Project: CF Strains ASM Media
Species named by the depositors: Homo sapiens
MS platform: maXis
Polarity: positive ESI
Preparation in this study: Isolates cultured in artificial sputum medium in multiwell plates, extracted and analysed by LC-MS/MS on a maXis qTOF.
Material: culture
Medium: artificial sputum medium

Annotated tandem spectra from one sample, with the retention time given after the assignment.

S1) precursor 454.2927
82.083,11; 85.100,12 <C6H13+>; 95.083,11; 109.100,12 <C8H13+>; 113.061,9
117.092,12 <C6H13O2+>; 118.085,8 <C5H12NO2+>; 123.117,15 <C9H15+>; 139.885,10; 186.082,6
191.163,7 <C10H23O3+>; 192.945,7; 216.065,15; 239.235,8 <C16H31O+>; 240.231,9 <C15H30NO+>
249.865,12; 257.259,8; 282.278,17 <C18H36NO+ loss of C3H9O6P>; 283.287,10; 294.118,13
298.976,8; 313.271,100; 314.170,8 <C12H29NO6P+ loss of C9H16O>; 314.280,29; 314.978,7
315.274,6; 318.239,7; 326.207,8 <C14H33NO5P+ loss of C7H12O2>; 353.177,7; 393.231,12
396.062,7; 396.798,9
Result: [M+H]+ of LPE 16:0, C21H44NO7P (rule-based lipid annotation). tR 403 s.

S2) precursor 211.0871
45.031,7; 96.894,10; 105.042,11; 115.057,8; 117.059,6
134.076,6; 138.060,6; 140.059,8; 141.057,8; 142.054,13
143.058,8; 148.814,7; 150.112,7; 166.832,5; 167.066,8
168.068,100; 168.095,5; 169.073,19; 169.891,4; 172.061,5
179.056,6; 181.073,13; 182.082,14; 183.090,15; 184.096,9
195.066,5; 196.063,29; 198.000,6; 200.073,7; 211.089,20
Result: Likely formula C13H10N2O ([M+H]+, ion C13H11N2O+). tR 153 s.
Chance of each structure: Pyocyanin, C[n+]1c2ccccc2nc2c([O-])cccc21 as [M+H]+ 16% | C[n+]1c2ccccc2nc2cc(O)ccc21 as [M]+ 5% | not listed 79%

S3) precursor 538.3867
109.062,9; 121.065,7 <C8H9O+>; 151.151,8; 173.022,8 <C3H10O6P+>; 207.221,8
212.235,6; 215.057,9; 224.063,8; 228.197,8 <C13H26NO2+>; 229.102,7
235.138,7; 247.045,7; 253.273,7; 256.265,14 <C16H34NO+>; 256.956,7
257.265,8; 264.264,16; 266.143,7; 282.281,16 <C18H36NO+>; 286.346,9
288.162,7; 288.189,7; 299.309,11; 355.077,7; 357.058,8
366.371,28 <C24H48NO+ loss of C3H9O6P>; 367.387,8; 397.366,100 <C25H49O3+ loss of C2H8NO4P>; 397.416,7; 398.367,14
400.851,6; 447.400,6; 497.769,7; 504.292,7; 504.537,7
521.452,6
Result: [M+H]+ of LPE 22:0, C27H56NO7P (rule-based lipid annotation). Branching and the place of the chain on the backbone are not determined. tR 532 s.

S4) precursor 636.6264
87.044,11 <C4H7O2+>; 101.071,14; 107.967,13; 123.121,16; 135.123,13
181.214,12; 203.128,13; 207.175,15 <C14H23O+>; 235.092,11; 252.268,24 <C17H34N+>
258.152,11; 263.781,14; 264.268,100 <C18H34N+>; 265.272,19; 268.294,16
282.280,20 <C18H36NO+>; 283.029,14; 283.274,12; 286.182,11; 291.285,16
311.239,13; 333.194,13; 336.983,11; 339.284,18; 340.285,13 <C20H38NO3+>
369.343,14; 375.142,12; 397.369,11 <C25H49O3+>; 398.300,12; 469.165,13
577.254,11; 601.622,13; 606.403,12; 618.623,13 <C41H80NO2+ loss of H2O>; 633.294,12
633.404,14
Result: Cer 18:1;O2/23:0, C41H81NO3, [M+H]+; ceramide by its class-specific fragments. Double-bond positions are not determined. tR 634 s.

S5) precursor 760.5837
133.063,9; 147.076,7; 152.071,8 <C8H10NO2+>; 164.943,9; 184.073,100 <C5H15NO4P+>
185.079,6; 186.902,6; 196.956,7; 198.129,10 <C14H16N+>; 199.182,10
229.108,10 <C11H17O5+>; 229.148,7; 261.086,6; 270.821,8; 276.163,8
277.105,8; 280.227,7 <C17H30NO2+>; 313.051,9; 333.024,8; 343.237,9
343.266,8 <C23H35O2+>; 390.257,7; 403.187,6; 404.106,6; 424.681,7
435.154,6; 437.159,7; 437.321,6; 459.076,9; 460.014,6
471.973,6; 497.255,6; 520.368,7; 541.348,7; 660.591,9 <C42H78NO4+ loss of H5O4P>
717.405,6
Result: Level 3: PC 34:1 | C42H82NO8P | [M+H]+. Only the total of carbons and double bonds is known. tR 432 s.

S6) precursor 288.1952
95.085,13 <C7H11+ loss of C11H15NO2>; 109.129,9; 110.979,9; 123.117,11 <C9H15+ loss of C9H11NO2>; 130.068,9
132.042,10; 133.063,10; 145.050,9; 152.047,9; 156.076,10
158.963,9; 159.069,86; 160.078,20; 162.056,10 <C9H8NO2+ loss of C9H18>; 166.070,9
172.076,37 <C11H10NO+ loss of C7H16O>; 173.084,23; 174.090,9; 175.082,9; 176.072,13 <C10H10NO2+ loss of C8H16>
179.060,35; 183.069,12; 184.076,28; 186.090,18; 197.075,9
198.093,22; 199.091,11; 201.981,9; 208.057,13; 220.029,9
226.127,10; 255.043,13; 257.045,9; 268.172,12; 270.185,100 <C18H24NO+ loss of H2O>
274.056,9
Result: The ion is C18H26NO2+. tR 290 s.

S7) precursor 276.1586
58.062,4; 58.910,5; 63.943,4; 95.085,4 <C7H11+ loss of C9H11NO3>; 100.971,5
117.053,6; 118.067,9; 128.050,4 <C9H6N+ loss of C7H16O3>; 129.056,5 <C6H9O3+ loss of C10H13N>; 131.003,4
132.045,5 <C8H6NO+ loss of C8H16O2>; 133.052,5; 146.060,29 <C9H8NO+ loss of C7H14O2>; 147.068,27; 159.067,8
162.056,9 <C9H8NO2+ loss of C7H14O>; 172.074,5 <C11H10NO+ loss of C5H12O2>; 174.058,8; 175.063,100; 176.067,13
177.067,5; 178.046,7; 186.055,13; 186.099,5; 187.095,5
188.071,25 <C11H10NO2+ loss of C5H12O>; 189.069,6; 200.081,5; 202.086,29 <C12H12NO2+ loss of C4H10O>; 203.088,5
217.105,5; 218.111,5; 231.113,4; 244.132,12 <C15H18NO2+ loss of CH4O>; 274.175,7
276.158,20 <C16H22NO3+ precursor>
Result: Likely formula C16H21NO3 ([M+H]+, ion C16H22NO3+). tR 351 s.
Chance of each structure for C16H21NO3 [M+H]+: 3-hydroxy-2-(7-hydroxyheptyl)-1H-quinolin-4-one, OCCCCCCCc1nc2ccccc2c(O)c1O (in silico) 8% | CCCC(O)CCCc1nc2ccccc2c(O)c1O (in silico) 3% | not listed 89%

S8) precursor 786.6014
80.967,4; 117.092,5 <C6H13O2+>; 166.070,4 <C5H12NO5+>; 184.074,100 <C5H15NO4P+>; 185.072,7
185.097,5 <C13H13O+>; 280.157,5; 335.867,4; 339.287,5 <C21H39O3+>; 457.333,10
551.402,5; 605.554,5; 607.569,5 <C39H75O4+ loss of C5H10NO4P>; 689.647,5; 782.560,4
786.603,11 <C44H85NO8P+ precursor>
Result: [M+H]+ of PC 36:2, C44H84NO8P (rule-based lipid annotation). tR 505 s.

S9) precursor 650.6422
107.963,7; 135.114,7; 137.015,6; 172.085,8; 196.819,10
252.270,22 <C17H34N+>; 253.273,8; 260.162,9; 262.255,13 <C18H32N+>; 264.269,100 <C18H34N+>
265.274,18; 266.272,8; 268.311,6; 268.920,7; 280.254,6
281.267,6; 282.278,38 <C18H36NO+>; 283.277,8; 284.282,6; 284.821,7
303.142,7; 310.314,7; 311.186,6; 336.289,7 <C21H38NO2+>; 369.396,8
382.306,7; 390.362,8; 409.345,6; 430.270,6; 433.430,7
477.321,9; 505.400,8; 511.469,8; 594.499,7; 605.503,6
648.426,15
Result: ceramide; Cer 18:1;O2/24:0; C42H83NO3; [M+H]+. tR 603 s.

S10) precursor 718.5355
85.067,7; 86.095,10; 87.103,11; 95.087,8 <C7H11+>; 109.101,17 <C8H13+>
121.102,8 <C9H13+>; 133.086,8; 149.137,8; 164.004,8; 165.164,11 <C12H21+>
184.073,44 <C5H15NO4P+>; 186.047,8; 195.177,10; 199.067,8; 216.064,8 <C5H15NO6P+>
239.233,8; 240.242,9; 247.239,8; 247.761,9; 265.247,9
282.282,13; 308.289,8; 308.785,8; 313.271,8; 321.274,9
377.273,8; 398.166,7; 441.220,8; 487.322,10 <C26H48O6P+>; 574.489,8
575.504,24 <C37H67O4+ loss of C2H10NO4P>; 576.517,9; 576.605,8; 577.514,100; 578.526,35 <C33H73NO4P+ loss of C6H4O4>
579.532,24 <C37H71O4+ loss of C2H6NO4P>
Result: The ion is C39H77NO8P+. Likely class: Glycerophospholipids. tR 485 s.

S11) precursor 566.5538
85.100,4 <C6H13+>; 107.091,5; 195.027,4; 195.252,4; 201.044,5
212.207,4; 252.268,28 <C17H34N+>; 258.159,5; 264.268,100 <C18H34N+>; 264.321,4
265.272,26; 280.297,4; 281.295,7; 282.194,4; 282.280,61 <C18H36NO+>
283.280,6; 284.286,8; 286.178,4; 292.301,5 <C20H38N+>; 292.326,5
297.284,6; 299.306,6; 300.287,4 <C18H38NO2+>; 309.325,10; 310.311,30 <C20H40NO+>
311.316,6; 327.338,7; 328.340,4; 548.539,4 <C36H70NO2+ loss of H2O>; 549.565,4
551.575,5
Result: Lipid: Cer 18:1;O2/18:0 (C36H71NO3, [M+H]+). Double-bond positions are not determined. tR 661 s.

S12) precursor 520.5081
82.067,4; 107.085,5 <C8H11+>; 137.137,4; 205.810,4; 252.271,12 <C17H34N+>
256.267,5; 264.268,100 <C18H34N+>; 265.272,20; 282.279,8 <C18H36NO+>; 321.143,5
Result: Head-group and chain ions give ceramide: Cer 18:1;O2/16:0, C34H67NO3, [M+H-H2O]+. Double-bond positions are not determined. tR 754 s.
